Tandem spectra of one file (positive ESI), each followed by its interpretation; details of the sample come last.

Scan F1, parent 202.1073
202.1076 [4760] [precursor]
184.0970 [2593] [C9H14NO3+ (H2O lost)]
160.0970 [913] [C7H14NO3+ (C2H2O lost)]
142.0863 [6103] [C7H12NO2+ (C2H4O2 lost)]
124.0756 [9501] [C7H10NO+ (C2H6O3 lost)]
116.0341 [6830] [C4H6NO3+ (C5H10O lost)]
113.0596 [3005] [C6H9O2+ (C3H7NO2 lost)]
112.0756 [909] [C6H10NO+ (C3H6O3 lost)]
100.0391 [1047] [C4H6NO2+]
98.0235 [5771] [C4H4NO2+]
96.0806 [2534] [C6H10N+]
95.0490 [4379] [C6H7O+]
90.0548 [1247] [C3H8NO2+]
87.0802 [903] [C5H11O+]
86.0962 [2402] [C5H12N+]
85.0646 [2739] [C5H9O+]
81.0696 [811] [C6H9+]
74.0234 [892] [C2H4NO2+]
73.0282 [7382] [C3H5O2+]
72.0442 [6088] [C3H6NO+]
70.0285 [9999] [C3H4NO+]
69.0696 [3474] [C5H9+]
67.0540 [6918] [C5H7+]
60.0442 [831] [C2H6NO+]
59.0489 [846] [C3H7O+]
57.0697 [7275] [C4H9+]
55.0541 [768] [C4H7+]
55.0177 [4206] [C3H3O+]
Interpretation: The ion is C9H16NO4+. Estimated probability 1.00. Observed at 1.9 min.

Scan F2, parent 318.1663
272.1605 [285]
247.1294 [1817] [C10H19N2O5+ (C3H5NO lost)]
237.1243 [461]
230.1028 [569] [C10H16NO5+ (C3H8N2O lost)]
219.0979 [324]
215.1396 [211]
201.1237 [330]
201.0872 [616] [C8H13N2O4+]
197.1286 [250]
184.0970 [1959] [C9H14NO3+]
184.0606 [1150] [C8H10NO4+]
166.0500 [390]
156.1020 [761] [C8H14NO2+]
155.0819 [416] [C7H11N2O2+]
148.0608 [446] [C5H10NO4+]
143.1181 [524] [C7H15N2O+]
138.0914 [236]
138.0551 [356]
130.0499 [1706] [C5H8NO3+]
118.0862 [5561] [C5H12NO2+]
110.0599 [303]
102.0549 [344]
98.0962 [442] [C6H12N+]
94.0654 [235]
89.0707 [438] [C3H9N2O+]
86.0962 [2447] [C5H12N+]
84.0443 [2457] [C4H6NO+]
72.0806 [9999] [C4H10N+]
Interpretation: C13H24N3O6+; most likely C13H23N3O6 as [M+H]+. No structure assigned. Class: Carboxylic acids and derivatives. Estimated probability 1.00. Observed at 1.9 min.
Structure candidates for C13H23N3O6 [M+H]+, most likely first: CC(N)C(=O)NC(CCC(=O)NC(C(=O)O)C(C)C)C(=O)O (in silico), p=0.20; Ala-Glu-Val, CC(N)C(=O)NC(CCC(=O)O)C(=O)NC(C(=O)O)C(C)C, p=0.05; other, p=0.75

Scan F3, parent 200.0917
200.0918 [352] [precursor]
154.0863 [9999] [C8H12NO2+ (CH2O2 lost)]
136.0759 [328]
134.0601 [261]
130.0496 [469] [C5H8NO3+ (C4H6O lost)]
126.0912 [6977] [C7H12NO+ (C2H2O3 lost)]
110.0595 [284]
108.0806 [1096] [C7H10N+ (C2H4O4 lost)]
108.0442 [481] [C6H6NO+ (C3H8O3 lost)]
98.0961 [276]
98.0599 [241]
84.0806 [416] [C5H10N+]
84.0442 [4733] [C4H6NO+]
82.0649 [220]
80.0491 [340]
71.0489 [501] [C4H7O+]
70.0649 [588] [C4H8N+]
70.0285 [248]
68.0491 [390]
56.0493 [531] [C3H6N+]
55.9342 [473]
53.0384 [321]
Interpretation: The ion is C9H14NO4+. Class: Carboxylic acids and derivatives. Estimated probability 0.99. Observed at 2.0 min.

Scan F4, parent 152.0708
152.0708 [431] [precursor]
110.0600 [3696] [C6H8NO+ (C2H2O lost)]
83.0490 [9213] [C5H7O+ (C3H3NO lost)]
82.0650 [9999] [C5H8N+ (C3H2O2 lost)]
81.0333 [1103] [C5H5O+ (C3H5NO lost)]
80.0493 [813] [C5H6N+ (C3H4O2 lost)]
68.0493 [277]
67.0541 [314]
67.0415 [1063]
65.0384 [673] [C5H5+ (C3H5NO2 lost)]
55.0541 [859] [C4H7+ (C4H3NO2 lost)]
53.0385 [227]
Interpretation: The ion is C8H10NO2+. Class: Furans. Estimated probability 1.00. Observed at 2.0 min.

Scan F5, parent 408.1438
408.1422 [315] [precursor]
390.1328 [929] [C15H24N3O7S+ (H2O lost)]
296.1247 [288]
279.1010 [761] [C10H19N2O5S+]
262.0741 [244]
259.0925 [1197] [C10H15N2O6+]
242.0659 [426] [C10H12NO6+]
241.0819 [1903] [C10H13N2O5+]
223.0721 [234]
216.0689 [2359] [C9H14NO3S+]
215.0848 [333]
213.0872 [325]
196.0603 [221]
195.0762 [468] [C9H11N2O3+]
170.0634 [584] [C8H12NOS+]
168.0655 [2756] [C8H10NO3+]
167.0814 [413] [C8H11N2O2+]
150.0583 [9999] [C5H12NO2S+]
148.0604 [1509] [C5H10NO4+]
133.0318 [5707] [C5H9O2S+]
131.0161 [337]
130.0498 [3610] [C5H8NO3+]
129.0659 [207]
122.0600 [1632] [C7H8NO+]
104.0527 [4162] [C4H10NS+]
102.0548 [1147] [C4H8NO2+]
86.0600 [363]
84.0443 [6733] [C4H6NO+]
Interpretation: C15H26N3O8S+; most likely C15H25N3O8S as [M+H]+. No structure assigned. Class: Carboxylic acids and derivatives. Estimated probability 1.00. Observed at 2.0 min.
Structure candidates for C15H25N3O8S [M+H]+, most likely first: gamma-Glutamyl-gamma-glutamyl-methionine, CSCCC(NC(=O)CCC(NC(=O)CCC(N)C(=O)O)C(=O)O)C(=O)O, p=0.23; CSCCC(NC(=O)CCC(N)C(=O)NC(CCC(=O)O)C(=O)O)C(=O)O (in silico), p=0.03; other, p=0.74

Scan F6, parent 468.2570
468.2549 [3054] [precursor]
371.2020 [844] [C15H27N6O5+ (C5H7NO lost)]
352.1956 [245]
349.7031 [224]
274.1494 [379]
256.1716 [371]
256.1401 [9999] [C10H18N5O3+]
256.1088 [229]
242.0992 [409] [C7H12N7O3+]
228.1455 [2846] [C9H18N5O2+]
214.1186 [612] [C9H16N3O3+]
213.1232 [7104] [C10H17N2O3+]
197.1033 [262]
192.1126 [323]
140.0818 [487] [C6H10N3O+]
116.0705 [1243] [C5H10NO2+]
115.0865 [3061] [C5H11N2O+]
112.0868 [2001] [C5H10N3+]
100.0390 [550] [C4H6NO2+]
72.0442 [341]
70.0650 [7006] [C4H8N+]
Interpretation: C20H34N7O6+; most likely C20H33N7O6 as [M+H]+. No structure assigned. Class: Polypeptides. Estimated probability 1.00. Observed at 1.9 min.

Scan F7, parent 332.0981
286.0927 [592] [C12H16NO7+ (CH2O2 lost)]
226.0714 [829] [C10H12NO5+]
222.0767 [713] [C11H12NO4+]
215.1396 [1597]
200.0556 [1691] [C8H10NO5+]
197.1290 [1540]
185.1652 [2561]
182.0452 [3515] [C8H8NO4+]
174.0767 [687] [C7H12NO4+]
156.0663 [964] [C7H10NO3+]
154.0499 [1214] [C7H8NO3+]
148.0604 [1769] [C5H10NO4+]
139.0394 [785] [C7H7O3+]
136.0394 [1177] [C7H6NO2+]
130.0498 [2688] [C5H8NO3+]
128.0704 [807] [C6H10NO2+]
110.0600 [629] [C6H8NO+]
108.0445 [824] [C6H6NO+]
102.0548 [1440] [C4H8NO2+]
90.0551 [937] [C3H8NO2+]
88.0389 [431] [C3H6NO2+]
86.0963 [9999] [C5H12N+]
85.0281 [1341] [C4H5O2+]
84.0442 [6020] [C4H6NO+]
82.0651 [461] [C5H8N+]
72.0806 [3950] [C4H10N+]
70.0653 [547] [C4H8N+]
70.0288 [775] [C3H4NO+]
Interpretation: Best ion formula, uncertain: C13H18NO9+. Class: Carboxylic acids and derivatives. Estimated probability 0.84. Observed at 2.0 min.

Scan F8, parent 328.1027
328.1029 [789] [precursor]
282.0984 [910]
264.0875 [998]
228.0871 [1743] [C10H14NO5+]
218.0822 [1198]
198.0747 [722]
181.0496 [9999] [C9H9O4+]
180.0658 [1036] [C9H10NO3+]
171.0301 [669]
157.0430 [1434]
156.0656 [3320] [C7H10NO3+]
153.0557 [789]
152.0715 [1269]
139.0389 [956] [C7H7O3+]
136.0760 [663] [C8H10NO+]
135.0795 [640] [C9H11O+]
130.0498 [1090] [C5H8NO3+]
127.0390 [625] [C6H7O3+]
122.0600 [738] [C7H8NO+]
116.0704 [1089] [C5H10NO2+]
110.0602 [1518] [C6H8NO+]
102.0546 [667] [C4H8NO2+]
97.0283 [1263] [C5H5O2+]
85.0282 [3059] [C4H5O2+]
84.0442 [4682] [C4H6NO+]
83.0492 [1167] [C5H7O+]
82.0648 [632] [C5H8N+]
70.0650 [4238] [C4H8N+]
Interpretation: C14H18NO8+; most likely C14H17NO8 as [M+H]+. No structure assigned. Class: Carboxylic acids and derivatives. Estimated probability 0.93. Observed at 2.0 min.

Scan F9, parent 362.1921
243.1345 [594] [C11H19N2O4+]
215.1395 [6401] [C10H19N2O3+]
201.1239 [742] [C9H17N2O3+]
197.1284 [1905] [C10H17N2O2+]
187.1441 [1438] [C9H19N2O2+]
170.1172 [620] [C9H16NO2+]
153.8054 [558]
130.0505 [1119] [C5H8NO3+]
129.0657 [984] [C5H9N2O2+]
120.9626 [561]
120.0653 [5585] [C4H10NO3+]
110.0705 [754] [C5H8N3+]
104.0705 [670] [C4H10NO2+]
102.0547 [3750] [C4H8NO2+]
86.0962 [9999] [C5H12N+]
85.0284 [674] [C4H5O2+]
84.0442 [4052] [C4H6NO+]
74.0598 [2593] [C3H8NO+]
72.0805 [750] [C4H10N+]
70.0648 [1203] [C4H8N+]
64.0899 [453]
Interpretation: C15H28N3O7+; most likely C15H27N3O7 as [M+H]+. No structure assigned. Class: Polypeptides. Estimated probability 0.96. Observed at 1.9 min.
Structure candidates for C15H27N3O7 [M+H]+, most likely first: Ile-Glu-Thr, CCC(C)C(N)C(=O)NC(CCC(=O)O)C(=O)NC(C(=O)O)C(C)O, p=0.25; Leu-Glu-Thr, CC(C)CC(N)C(=O)NC(CCC(=O)O)C(=O)NC(C(=O)O)C(C)O, p=0.05; other, p=0.70

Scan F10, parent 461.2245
314.1716 [471]
301.7192 [225]
261.1448 [5112] [C11H21N2O5+]
243.1364 [315]
233.1136 [1523] [C9H17N2O5+]
229.1188 [2397] [C10H17N2O4+]
221.1289 [257]
215.1395 [615] [C10H19N2O3+]
214.0724 [209]
201.1232 [2225] [C9H17N2O3+]
201.0872 [4167] [C8H13N2O4+]
197.1283 [356]
184.0591 [364]
183.1132 [393]
173.0922 [4367] [C7H13N2O3+]
155.0815 [1116] [C7H11N2O2+]
148.0605 [2364] [C5H10NO4+]
134.0444 [390]
130.0500 [747] [C5H8NO3+]
110.0602 [204]
102.0548 [1479] [C4H8NO2+]
86.0962 [9999] [C5H12N+]
84.0443 [994] [C4H6NO+]
72.0806 [4448] [C4H10N+]
69.0697 [485] [C5H9+]
Interpretation: C19H33N4O9+; most likely C19H32N4O9 as [M+H]+. No structure assigned. Class: Polypeptides. Estimated probability 0.97. Observed at 2.0 min.

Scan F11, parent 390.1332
390.1325 [847] [precursor]
296.1256 [2228]
280.0803 [698] [C13H14NO6+]
261.0866 [652] [C13H13N2O4+]
241.0822 [1745] [C10H13N2O5+]
226.0704 [717] [C10H12NO5+]
223.0705 [818] [C10H11N2O4+]
216.0696 [843] [C9H14NO3S+]
215.0860 [799]
200.0552 [1004] [C8H10NO5+]
182.0450 [2741] [C8H8NO4+]
180.0663 [681]
174.0764 [732] [C7H12NO4+]
168.0653 [1251] [C8H10NO3+]
167.0818 [1180] [C8H11N2O2+]
154.0495 [790] [C7H8NO3+]
150.0583 [3166] [C5H12NO2S+]
148.0602 [1143] [C5H10NO4+]
134.0963 [1813] [C9H12N+]
133.0315 [2383] [C5H9O2S+]
130.0499 [4216] [C5H8NO3+]
122.0600 [995] [C7H8NO+]
108.0441 [826] [C6H6NO+]
104.0527 [2085] [C4H10NS+]
102.0545 [1296] [C4H8NO2+]
86.0961 [566] [C5H12N+]
84.0442 [9999] [C4H6NO+]
72.0807 [687] [C4H10N+]
Interpretation: The ion is C15H24N3O7S+. Class: Carboxylic acids and derivatives. Estimated probability 0.93. Observed at 1.9 min.

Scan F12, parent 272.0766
226.0705 [906] [C10H12NO5+ (CH2O2 lost)]
210.0762 [821] [C10H12NO4+ (CH2O3 lost)]
208.0603 [8588] [C10H10NO4+ (CH2O2 + H2O lost)]
190.0500 [734] [C10H8NO3+ (CH6O4 lost)]
180.0654 [4157] [C9H10NO3+ (C2H4O4 lost)]
166.0863 [605] [C9H12NO2+]
164.0702 [2398] [C9H10NO2+]
162.0548 [9999] [C9H8NO2+]
152.0701 [699] [C8H10NO2+]
142.0499 [892] [C6H8NO3+]
138.0551 [694] [C7H8NO2+]
136.0755 [1379] [C8H10NO+]
134.0599 [4804] [C8H8NO+]
130.0502 [547] [C5H8NO3+]
124.0759 [683] [C7H10NO+]
124.0386 [412] [C6H6NO2+]
118.0649 [1092] [C8H8N+]
106.0648 [1091] [C7H8N+]
98.0961 [524]
96.0443 [676] [C5H6NO+]
85.0282 [4987] [C4H5O2+]
84.0441 [1992] [C4H6NO+]
81.0335 [641] [C5H5O+]
80.0490 [499] [C5H6N+]
72.0804 [475] [C4H10N+]
70.0649 [1778] [C4H8N+]
69.0334 [533] [C4H5O+]
57.0333 [1111] [C3H5O+]
Interpretation: C11H14NO7+; most likely C11H13NO7 as [M+H]+. No structure assigned. Class: Carboxylic acids and derivatives. Estimated probability 0.85. Observed at 1.9 min.

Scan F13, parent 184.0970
184.0970 [1338] [precursor]
166.0860 [1067] [C9H12NO2+ (H2O lost)]
138.0919 [864] [C8H12NO+ (CH2O2 lost)]
138.0549 [776] [C7H8NO2+ (C2H6O lost)]
125.0233 [5707] [C6H5O3+ (C3H9N lost)]
124.0756 [9999] [C7H10NO+ (C2H4O2 lost)]
114.0547 [595] [C5H8NO2+ (C4H6O lost)]
112.0757 [1413] [C6H10NO+ (C3H4O2 lost)]
110.0600 [642] [C6H8NO+ (C3H6O2 lost)]
107.0605 [532]
102.0909 [545] [C5H12NO+ (C4H2O2 lost)]
97.0283 [1947] [C5H5O2+ (C4H9NO lost)]
96.0806 [1894] [C6H10N+ (C3H4O3 lost)]
96.0443 [3303] [C5H6NO+ (C4H8O2 lost)]
95.0490 [2976] [C6H7O+ (C3H7NO2 lost)]
94.0649 [648] [C6H8N+ (C3H6O3 lost)]
84.0443 [1036] [C4H6NO+]
82.0649 [908] [C5H8N+]
81.0696 [890] [C6H9+]
81.0445 [782]
79.0540 [846] [C6H7+]
79.0177 [2163] [C5H3O+]
69.0699 [532] [C5H9+]
69.0335 [669] [C4H5O+]
68.0492 [770] [C4H6N+]
67.0540 [4853] [C5H7+]
57.0698 [602] [C4H9+]
55.0177 [1023] [C3H3O+]
Interpretation: The ion is C9H14NO3+. Estimated probability 1.00. Observed at 2.0 min.

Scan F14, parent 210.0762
210.0764 [292] [precursor]
192.0655 [211]
180.0659 [460] [C9H10NO3+ (CH2O lost)]
164.0706 [1151] [C9H10NO2+ (CH2O2 lost)]
146.0600 [291]
136.0756 [554] [C8H10NO+ (C2H2O3 lost)]
134.0600 [945] [C8H8NO+ (C2H4O3 lost)]
120.0807 [221]
118.0650 [7211] [C8H8N+ (C2H4O4 lost)]
108.0806 [235]
106.0650 [842] [C7H8N+]
105.0571 [882]
91.0541 [255]
85.0282 [4253] [C4H5O2+]
80.0492 [9999] [C5H6N+]
57.0334 [680] [C3H5O+]
53.0385 [231]
Interpretation: The ion is C10H12NO4+. Estimated probability 1.00. Observed at 1.9 min.

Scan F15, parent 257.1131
221.1282 [695]
203.1188 [925]
195.0652 [887] [C10H11O4+ (CH6N2O lost)]
175.1233 [688]
170.0817 [3069] [C8H12NO3+ (C3H5NO2 lost)]
167.0702 [2254] [C9H11O3+ (C2H6N2O2 lost)]
165.1021 [2683] [C9H13N2O+ (C2H4O4 lost)]
161.1061 [582] [C10H13N2+ (CH4O5 lost)]
151.0858 [495] [C8H11N2O+]
147.0919 [818] [C9H11N2+]
142.0863 [3142] [C7H12NO2+]
136.0752 [449] [C8H10NO+]
130.0498 [8354] [C5H8NO3+]
126.0545 [598] [C6H8NO2+]
125.0709 [532] [C6H9N2O+]
124.0756 [1741] [C7H10NO+]
123.0922 [782] [C7H11N2+]
110.0603 [550] [C6H8NO+]
101.0229 [536] [C4H5O3+]
98.0598 [446] [C5H8NO+]
96.0805 [1227] [C6H10N+]
84.0442 [6703] [C4H6NO+]
73.0280 [415] [C3H5O2+]
72.0804 [530] [C4H10N+]
70.0650 [1125] [C4H8N+]
58.0650 [9999] [C3H8N+]
56.0495 [956] [C3H6N+]
55.0178 [543] [C3H3O+]
Interpretation: The ion is C11H17N2O5+. Class: Carboxylic acids and derivatives. Estimated probability 0.96. Observed at 2.0 min.

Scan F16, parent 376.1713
358.1617 [506] [C15H24N3O7+ (H2O lost)]
312.1562 [1020]
294.1457 [571]
259.0931 [1116] [C10H15N2O6+]
247.1278 [349]
242.0660 [331]
241.0824 [2071] [C10H13N2O5+]
229.1196 [329]
223.0713 [660]
213.0866 [396]
201.1235 [3845] [C9H17N2O3+]
195.0764 [565] [C9H11N2O3+]
184.0970 [4177] [C9H14NO3+]
183.1131 [1085] [C9H15N2O2+]
167.0817 [390]
156.1018 [2291] [C8H14NO2+]
148.0606 [2549] [C5H10NO4+]
141.1022 [357]
138.0912 [755] [C8H12NO+]
137.1072 [431] [C8H13N2+]
137.0598 [391]
130.0498 [4733] [C5H8NO3+]
118.0862 [4470] [C5H12NO2+]
102.0549 [1060] [C4H8NO2+]
86.0962 [1704] [C5H12N+]
84.0442 [9628] [C4H6NO+]
72.0806 [9999] [C4H10N+]
70.0650 [358]
Interpretation: C15H26N3O8+; most likely C15H25N3O8 as [M+H]+. No structure assigned. Class: Carboxylic acids and derivatives. Estimated probability 1.00. Observed at 1.9 min.
Structure candidates for C15H25N3O8 [M+H]+, most likely first: Glu-Glu-Val, CC(C)C(NC(=O)C(CCC(=O)O)NC(=O)C(N)CCC(=O)O)C(=O)O, p=0.06; CC(C)C(NC(=O)CCC(N)C(=O)NC(CCC(=O)O)C(=O)O)C(=O)O (in silico), p=0.05; other, p=0.89

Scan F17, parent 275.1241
172.0607 [212]
170.0814 [2344] [C8H12NO3+]
169.0973 [207]
142.0862 [1562] [C7H12NO2+]
130.0497 [9999] [C5H8NO3+]
124.0756 [719] [C7H10NO+]
104.0704 [1626] [C4H10NO2+]
96.0805 [247]
84.0441 [4899] [C4H6NO+]
58.0649 [5766] [C3H8N+]
56.0493 [203]
Interpretation: C11H19N2O6+; most likely C11H18N2O6 as [M+H]+. No structure assigned. Class: Carboxylic acids and derivatives. Estimated probability 0.99. Observed at 2.0 min.
Structure candidates for C11H18N2O6 [M+H]+, most likely first: CCC(NC(=O)CCC(NC(C)=O)C(=O)O)C(=O)O (in silico), p=0.22; other, p=0.78

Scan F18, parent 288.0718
224.0555 [649] [C10H10NO5+ (CH2O2 + H2O lost)]
196.0621 [496]
185.1653 [378]
180.0661 [948] [C9H10NO3+]
178.0503 [809] [C9H8NO3+]
162.0547 [401] [C9H8NO2+]
156.0654 [1262] [C7H10NO3+]
152.0708 [444] [C8H10NO2+]
150.0551 [1692] [C8H8NO2+]
148.0608 [1132] [C5H10NO4+]
140.0347 [295]
134.0972 [388]
134.0602 [2971] [C8H8NO+]
130.0500 [4362] [C5H8NO3+]
124.0395 [699] [C6H6NO2+]
116.0706 [365]
113.0233 [3576] [C5H5O3+]
110.0601 [289]
102.0548 [975] [C4H8NO2+]
97.0284 [2159] [C5H5O2+]
96.0442 [311]
86.0963 [2234]
85.0283 [3203] [C4H5O2+]
84.0807 [590] [C5H10N+]
84.0443 [9999] [C4H6NO+]
72.0806 [1368] [C4H10N+]
70.0650 [1130] [C4H8N+]
69.0333 [309]
Interpretation: Best ion formula, uncertain: C11H14NO8+. Class: Carboxylic acids and derivatives. Estimated probability 0.81. Observed at 2.0 min.

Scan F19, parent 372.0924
310.0912 [876] [C14H16NO7+ (CH2O3 lost)]
308.0771 [914] [C14H14NO7+ (CH2O2 + H2O lost)]
294.0613 [448] [C13H12NO7+ (C2H6O3 lost)]
280.0825 [666]
264.0868 [443] [C13H14NO5+]
262.0708 [742] [C13H12NO5+]
252.0872 [474] [C12H14NO5+]
250.0714 [1373] [C12H12NO5+]
246.0748 [458] [C13H12NO4+]
238.0712 [2225] [C11H12NO5+]
226.0710 [9999] [C10H12NO5+]
218.0814 [511] [C12H12NO3+]
196.0596 [881] [C9H10NO4+]
192.0657 [421] [C10H10NO3+]
182.0447 [825] [C8H8NO4+]
180.0654 [2082] [C9H10NO3+]
164.0341 [441] [C8H6NO3+]
162.0546 [727] [C9H8NO2+]
156.0652 [605] [C7H10NO3+]
152.0702 [669] [C8H10NO2+]
150.0551 [918] [C8H8NO2+]
134.0597 [1399] [C8H8NO+]
131.0332 [429] [C5H7O4+]
130.0496 [712] [C5H8NO3+]
128.0707 [406] [C6H10NO2+]
96.0440 [3437] [C5H6NO+]
85.0280 [2114] [C4H5O2+]
84.0442 [1302] [C4H6NO+]
Interpretation: Best ion formula, uncertain: C15H18NO10+. This ion alone may not settle the call. Estimated probability 0.84. Observed at 1.9 min.

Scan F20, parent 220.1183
220.1186 [254] [precursor]
202.1077 [698] [C9H16NO4+ (H2O lost)]
184.0971 [749] [C9H14NO3+ (2 H2O lost)]
142.0863 [381] [C7H12NO2+ (C2H6O3 lost)]
124.0757 [1720] [C7H10NO+ (C2H8O4 lost)]
116.0342 [1214] [C4H6NO3+ from *C(=O)NCCC(=O)O]
113.0597 [252] [C6H9O2+]
103.0753 [294] [C5H11O2+ from *C(O)C(C)(C)CO]
98.0236 [970] [C4H4NO2+]
96.0806 [337] [C6H10N+]
95.0490 [654] [C6H7O+]
90.0548 [9999] [C3H8NO2+]
86.0962 [300] [C5H12N+]
85.0646 [1230] [C5H9O+]
73.0282 [500] [C3H5O2+]
72.0442 [2176] [C3H6NO+]
70.0286 [1450] [C3H4NO+]
69.0697 [572] [C5H9+]
67.0540 [1082] [C5H7+]
59.0490 [795] [C3H7O+]
57.0698 [1167] [C4H9+]
55.0178 [213] [C3H3O+]
Interpretation: Neutral formula C9H17NO5 ([M+H]+); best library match pantothenic acid, SMILES O=C(O)CCNC(=O)C(O)C(C)(C)CO. Class: Organooxygen compounds. Observed at 1.9 min.

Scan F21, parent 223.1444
223.1450 [828] [precursor]
137.1075 [6332] [C8H13N2+ (C4H6O2 lost)]
134.0966 [705] [C9H12N+ (C3H7NO2 lost)]
120.0808 [1110] [C8H10N+]
87.0439 [9999] [C4H7O2+]
Interpretation: The ion is C12H19N2O2+. Estimated probability 1.00. Observed at 2.0 min.

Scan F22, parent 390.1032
326.0883 [553]
226.0713 [828] [C10H12NO5+]
215.1392 [1069]
200.0555 [5161] [C8H10NO5+]
197.1289 [1199]
185.0773 [405]
182.0450 [9999] [C8H8NO4+]
174.0762 [988] [C7H12NO4+]
158.1176 [539] [C8H16NO2+]
156.0651 [1142] [C7H10NO3+]
154.0499 [3791] [C7H8NO3+]
148.0606 [3730] [C5H10NO4+]
144.1015 [449] [C7H14NO2+]
141.0656 [392]
136.0393 [2285] [C7H6NO2+]
130.0499 [2400] [C5H8NO3+]
125.0236 [409] [C6H5O3+]
110.0715 [394]
108.0443 [1883] [C6H6NO+]
102.0549 [1621] [C4H8NO2+]
86.0962 [1553] [C5H12N+]
85.0281 [453] [C4H5O2+]
84.0806 [565] [C5H10N+]
84.0442 [4008] [C4H6NO+]
82.0649 [466] [C5H8N+]
72.0807 [773] [C4H10N+]
70.0650 [501] [C4H8N+]
70.0286 [1581] [C3H4NO+]
Interpretation: Best ion formula, uncertain: C15H20NO11+. Estimated probability 0.88. Observed at 1.9 min.

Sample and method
Species: Amycolatopsis japonicum
MS platform: Orbitrap ID-X
Preparation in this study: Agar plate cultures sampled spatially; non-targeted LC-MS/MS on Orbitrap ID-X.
Setting: agar plate
Study: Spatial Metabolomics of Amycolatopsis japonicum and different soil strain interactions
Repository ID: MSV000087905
